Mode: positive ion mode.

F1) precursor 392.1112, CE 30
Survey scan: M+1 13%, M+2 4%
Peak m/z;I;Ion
146.0269;100;C5H8NO2S+
217.0639;49;C8H13N2O3S+
148.0602;15;C5H10NO4+
245.0587;11;C9H13N2O4S+
147.0303;5;
218.0677;4;
Which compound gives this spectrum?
Likely formula C14H21N3O8S ([M+H]+, ion C14H22N3O8S+). Likely class: Carboxylic acids and derivatives. Estimated probability 0.94. Observed at 11.2 min.

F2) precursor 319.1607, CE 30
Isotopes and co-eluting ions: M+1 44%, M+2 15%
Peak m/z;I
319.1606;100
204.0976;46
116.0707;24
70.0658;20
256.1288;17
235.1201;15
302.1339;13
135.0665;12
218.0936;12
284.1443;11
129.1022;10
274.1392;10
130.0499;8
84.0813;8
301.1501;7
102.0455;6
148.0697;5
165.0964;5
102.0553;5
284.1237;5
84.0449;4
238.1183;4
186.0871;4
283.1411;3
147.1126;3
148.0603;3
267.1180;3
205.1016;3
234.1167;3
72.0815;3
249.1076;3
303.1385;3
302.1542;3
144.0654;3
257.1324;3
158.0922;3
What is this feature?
Unknown. Observed at 11.2 min.

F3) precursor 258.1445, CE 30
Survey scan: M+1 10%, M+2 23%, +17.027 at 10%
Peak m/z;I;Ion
258.1444;100;C11H20N3O4+ precursor
213.1231;45;C10H17N2O3+ (loss of CH3NO)
159.0763;29;C6H11N2O3+ (loss of C5H9NO)
84.0813;19;C5H10N+
129.1022;9;C6H13N2O+
223.1436;9;
129.0659;9;C5H9N2O2+
70.0659;8;C4H8N+
256.1696;7;
167.1176;6;C9H15N2O+ (loss of C2H5NO3)
195.1123;6;C10H15N2O2+ (loss of CH5NO2)
214.1266;5;
241.1191;5;C11H17N2O4+ (loss of NH3)
84.0449;5;C4H6NO+
240.1703;5;
110.0714;5;C5H8N3+
113.0711;5;C5H9N2O+
243.1158;4;
116.0709;4;C5H10NO2+
130.0499;4;C5H8NO3+
72.0815;4;C4H10N+
131.0814;4;C5H11N2O2+
240.1348;4;C11H18N3O3+ (loss of H2O)
160.0796;4;
212.0946;4;
122.0270;3;
88.0397;3;C3H6NO2+
82.0656;3;C5H8N+
130.0862;3;C6H12NO2+
121.0873;3;
102.0552;3;C4H8NO2+
102.0454;3;
212.1389;3;C10H18N3O2+ (loss of CH2O2)
128.0818;3;C5H10N3O+
70.0294;3;C3H4NO+
120.0113;3;
Annotation?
Likely formula C11H19N3O4 ([M+H]+, ion C11H20N3O4+). Likely class: Carboxylic acids and derivatives. Estimated probability 0.81. Observed at 11.2 min.

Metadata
Organism or sample type: Mus musculus gut microbiota
Instrument: Thermo Q Exactive Orbitrap
This injection: dose: 4 g/L; material: culture medium of fecal microbiota; treatment: 13C-inulin; method: HILIC positive mode; time: 24 h; chromatography: HILIC; SeQuant ZIC-HILIC (150 x 2.1mm, 5um)
Dataset: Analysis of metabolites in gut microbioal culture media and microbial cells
